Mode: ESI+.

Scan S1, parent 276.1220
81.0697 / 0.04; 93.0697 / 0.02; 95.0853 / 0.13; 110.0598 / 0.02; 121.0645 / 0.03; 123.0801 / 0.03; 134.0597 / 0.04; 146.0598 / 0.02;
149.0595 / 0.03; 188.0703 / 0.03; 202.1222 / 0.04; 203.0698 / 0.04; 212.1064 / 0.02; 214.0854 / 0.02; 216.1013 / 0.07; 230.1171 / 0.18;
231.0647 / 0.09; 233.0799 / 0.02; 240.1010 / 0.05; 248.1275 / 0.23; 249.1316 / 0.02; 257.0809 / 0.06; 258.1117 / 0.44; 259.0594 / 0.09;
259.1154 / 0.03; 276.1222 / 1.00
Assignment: Peaks explained: 258.1117 C15H16NO3+, 248.1275 C14H18NO3+, 231.0647 C13H11O4+, 230.1171 C14H16NO2+, 216.1013 C13H14NO2+, 95.0853 C7H11+. Likely formula C15H17NO4 ([M+H]+, ion C15H18NO4+). Confidence 0.83. RT = 221 s

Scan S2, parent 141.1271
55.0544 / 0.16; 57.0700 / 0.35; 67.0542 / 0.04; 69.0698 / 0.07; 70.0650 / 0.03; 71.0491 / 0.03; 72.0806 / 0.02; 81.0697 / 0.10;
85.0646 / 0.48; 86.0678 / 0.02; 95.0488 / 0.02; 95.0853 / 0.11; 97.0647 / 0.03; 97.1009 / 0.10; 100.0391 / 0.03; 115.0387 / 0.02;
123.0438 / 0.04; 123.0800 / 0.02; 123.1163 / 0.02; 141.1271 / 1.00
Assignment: Fragments: 85.0646 C5H9O+, 57.0700 C4H9+. The ion is C9H17O+. Confidence 1.00. RT = 229 s

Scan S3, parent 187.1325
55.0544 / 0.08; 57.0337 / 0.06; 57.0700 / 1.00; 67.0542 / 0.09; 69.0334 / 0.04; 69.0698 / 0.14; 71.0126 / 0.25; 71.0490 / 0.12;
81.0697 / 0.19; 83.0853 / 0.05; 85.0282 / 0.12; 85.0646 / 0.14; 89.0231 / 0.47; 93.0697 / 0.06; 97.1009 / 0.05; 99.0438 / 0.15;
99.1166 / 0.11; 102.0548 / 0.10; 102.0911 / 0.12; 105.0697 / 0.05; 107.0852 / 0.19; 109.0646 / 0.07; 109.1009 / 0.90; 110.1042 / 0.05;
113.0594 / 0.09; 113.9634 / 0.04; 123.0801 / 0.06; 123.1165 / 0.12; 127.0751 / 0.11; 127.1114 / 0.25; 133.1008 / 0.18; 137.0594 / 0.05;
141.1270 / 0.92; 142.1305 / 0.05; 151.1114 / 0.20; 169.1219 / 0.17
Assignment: Likely formula C10H18O3 ([M+H]+, ion C10H19O3+). Confidence 0.97. RT = 229 s

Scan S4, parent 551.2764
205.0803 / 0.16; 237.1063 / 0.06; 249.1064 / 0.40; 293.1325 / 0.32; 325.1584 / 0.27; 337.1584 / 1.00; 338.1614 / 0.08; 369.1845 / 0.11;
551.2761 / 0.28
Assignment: No confident match or formula. RT = 229 s

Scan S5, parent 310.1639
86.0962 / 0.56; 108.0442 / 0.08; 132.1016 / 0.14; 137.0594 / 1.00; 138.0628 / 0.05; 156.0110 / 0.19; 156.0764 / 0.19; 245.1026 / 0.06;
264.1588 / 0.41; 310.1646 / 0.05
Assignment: Assigned ions: 264.1588 C15H22NO3+, 137.0594 C8H9O2+, 132.1016 C6H14NO2+, 108.0442 C6H6NO+, 86.0962 C5H12N+. Ion formula probably C16H24NO5+. Class: Carboxylic acids and derivatives. Confidence 0.83. RT = 229 s

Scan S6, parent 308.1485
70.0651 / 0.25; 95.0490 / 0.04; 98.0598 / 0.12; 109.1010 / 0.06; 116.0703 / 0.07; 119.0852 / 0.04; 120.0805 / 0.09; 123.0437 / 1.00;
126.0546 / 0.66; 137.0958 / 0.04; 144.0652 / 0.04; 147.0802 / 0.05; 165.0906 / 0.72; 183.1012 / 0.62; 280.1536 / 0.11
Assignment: Main product ions: 183.1012 C10H15O3+, 165.0906 C10H13O2+, 126.0546 C6H8NO2+, 123.0437 C7H7O2+. The ion is C16H22NO5+. Confidence 0.99. RT = 234 s

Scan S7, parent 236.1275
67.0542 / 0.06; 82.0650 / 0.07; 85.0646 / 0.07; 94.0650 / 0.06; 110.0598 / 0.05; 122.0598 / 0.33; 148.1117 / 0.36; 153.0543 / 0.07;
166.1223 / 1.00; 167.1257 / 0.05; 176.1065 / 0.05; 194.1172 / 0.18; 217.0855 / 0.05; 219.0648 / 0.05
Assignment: Peaks explained: 166.1223 C10H16NO+, 148.1117 C10H14N+. The ion is C13H18NO3+. Confidence 0.98. RT = 234 s

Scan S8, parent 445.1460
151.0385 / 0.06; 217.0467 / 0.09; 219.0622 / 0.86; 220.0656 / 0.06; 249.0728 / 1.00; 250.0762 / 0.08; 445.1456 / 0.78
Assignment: Fragments: 249.0728 C11H14NaO5+, 219.0622 C10H12NaO4+, 217.0467 C10H10NaO4+. Likely formula C21H26O9 ([M+Na]+, ion C21H26NaO9+). Confidence 0.99. RT = 236 s

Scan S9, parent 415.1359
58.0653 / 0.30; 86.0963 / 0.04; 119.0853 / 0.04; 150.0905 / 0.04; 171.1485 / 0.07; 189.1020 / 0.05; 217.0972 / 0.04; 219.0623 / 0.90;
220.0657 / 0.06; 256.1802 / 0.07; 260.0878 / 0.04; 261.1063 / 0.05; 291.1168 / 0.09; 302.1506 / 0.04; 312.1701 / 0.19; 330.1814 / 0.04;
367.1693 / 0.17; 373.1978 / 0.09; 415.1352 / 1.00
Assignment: Fragments: 219.0623 C10H12NaO4+, 119.0853 C9H11+. The ion is C20H24NaO8+. Confidence 0.93. RT = 239 s

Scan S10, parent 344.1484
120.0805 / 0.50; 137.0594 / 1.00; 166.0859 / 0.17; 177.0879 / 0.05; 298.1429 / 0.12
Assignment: Fragments: 298.1429 C18H20NO3+, 166.0859 C9H12NO2+, 137.0594 C8H9O2+, 120.0805 C8H10N+. Likely formula C19H21NO5 ([M+H]+, ion C19H22NO5+). Confidence 0.98. RT = 240 s

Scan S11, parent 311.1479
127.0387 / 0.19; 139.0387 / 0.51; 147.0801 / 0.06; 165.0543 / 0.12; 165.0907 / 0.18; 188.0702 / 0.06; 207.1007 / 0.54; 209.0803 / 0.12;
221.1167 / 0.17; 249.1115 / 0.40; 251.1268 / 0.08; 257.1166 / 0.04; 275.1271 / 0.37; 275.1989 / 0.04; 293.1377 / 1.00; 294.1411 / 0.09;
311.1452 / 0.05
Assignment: Fragment formulas: 293.1377 C16H21O5+, 249.1115 C14H17O4+, 207.1007 C12H15O3+, 139.0387 C7H7O3+. Likely formula C16H22O6 ([M+H]+, ion C16H23O6+). Confidence 0.90. RT = 243 s.
Chance of each structure for C16H22O6 [M+H]+: O=C(O)CCCCCCCCC(=O)c1c(O)cc(O)cc1O (in silico), p=0.09; Cc1cc(O)c(C(=O)CCCCCCCCC(=O)O)c(=O)o1 (in silico), p=0.03; something else, p=0.88

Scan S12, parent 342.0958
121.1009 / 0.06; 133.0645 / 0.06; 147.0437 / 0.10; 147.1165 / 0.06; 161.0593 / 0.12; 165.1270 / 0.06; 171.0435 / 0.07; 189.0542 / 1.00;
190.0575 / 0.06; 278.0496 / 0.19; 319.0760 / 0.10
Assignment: Peaks explained: 189.0542 C11H9O3+, 171.0435 C11H7O2+, 161.0593 C10H9O2+, 147.0437 C9H7O2+. The ion is C18H16NO6+. Confidence 1.00. RT = 246 s

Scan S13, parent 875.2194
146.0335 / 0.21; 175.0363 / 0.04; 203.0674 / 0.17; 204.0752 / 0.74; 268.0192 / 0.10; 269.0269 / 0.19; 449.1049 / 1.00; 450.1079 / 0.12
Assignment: Not annotated. RT = 248 s

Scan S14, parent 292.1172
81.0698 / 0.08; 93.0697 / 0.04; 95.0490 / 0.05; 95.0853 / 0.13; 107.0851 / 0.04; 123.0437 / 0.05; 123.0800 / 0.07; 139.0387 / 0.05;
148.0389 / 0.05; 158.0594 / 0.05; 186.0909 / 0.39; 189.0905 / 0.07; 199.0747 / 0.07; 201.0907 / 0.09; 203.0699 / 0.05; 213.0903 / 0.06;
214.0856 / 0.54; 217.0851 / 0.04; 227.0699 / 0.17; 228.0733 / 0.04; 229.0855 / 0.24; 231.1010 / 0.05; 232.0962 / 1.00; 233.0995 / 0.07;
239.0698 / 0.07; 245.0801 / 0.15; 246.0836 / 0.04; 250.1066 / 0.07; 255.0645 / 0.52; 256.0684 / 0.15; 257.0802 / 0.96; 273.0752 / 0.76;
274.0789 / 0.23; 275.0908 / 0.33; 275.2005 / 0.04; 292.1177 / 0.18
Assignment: Fragments: 257.0802 C15H13O4+, 232.0962 C13H14NO3+. The ion is C15H18NO5+. Confidence 1.00. RT = 249 s

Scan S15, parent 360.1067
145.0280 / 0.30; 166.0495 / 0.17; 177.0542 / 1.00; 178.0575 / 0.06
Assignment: Assigned ions: 177.0542 C10H9O3+, 166.0495 C8H8NO3+, 145.0280 C9H5O2+. Likely formula C18H17NO7 ([M+H]+, ion C18H18NO7+). Confidence 0.97. RT = 250 s

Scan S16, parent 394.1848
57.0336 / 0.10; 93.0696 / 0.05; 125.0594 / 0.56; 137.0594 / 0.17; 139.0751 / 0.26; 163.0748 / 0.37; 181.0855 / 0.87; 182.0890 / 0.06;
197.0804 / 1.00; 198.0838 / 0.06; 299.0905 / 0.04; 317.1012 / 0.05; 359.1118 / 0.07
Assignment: Main product ions: 197.0804 C10H13O4+, 181.0855 C10H13O3+. Likely formula C20H24O7 ([M+NH4]+, ion C20H28NO7+). Confidence 0.99. RT = 251 s

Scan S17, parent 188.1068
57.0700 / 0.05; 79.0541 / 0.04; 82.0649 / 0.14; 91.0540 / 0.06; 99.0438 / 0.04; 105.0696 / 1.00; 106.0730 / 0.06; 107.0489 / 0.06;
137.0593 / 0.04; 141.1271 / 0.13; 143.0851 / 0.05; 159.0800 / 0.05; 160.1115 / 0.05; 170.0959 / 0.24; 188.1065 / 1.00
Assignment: Peaks explained: 170.0959 C12H12N+, 143.0851 C11H11+, 107.0489 C7H7O+, 105.0696 C8H9+, 91.0540 C7H7+, 82.0649 C5H8N+. The ion is C12H14NO+. Confidence 0.95. RT = 254 s

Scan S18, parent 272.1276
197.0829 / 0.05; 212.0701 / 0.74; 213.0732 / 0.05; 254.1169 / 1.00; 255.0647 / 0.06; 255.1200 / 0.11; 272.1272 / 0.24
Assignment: Peaks explained: 254.1169 C16H16NO2+, 212.0701 C13H10NO2+. The ion is C16H18NO3+. Confidence 1.00. RT = 256 s

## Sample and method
Species: Alternaria
MS platform: Q Exactive
Extract: ethyl acetate
Time: 3 weeks
Method: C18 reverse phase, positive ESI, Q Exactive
Material: fungal culture extract
Data set: Chemical and Genetic Fungal Diversity
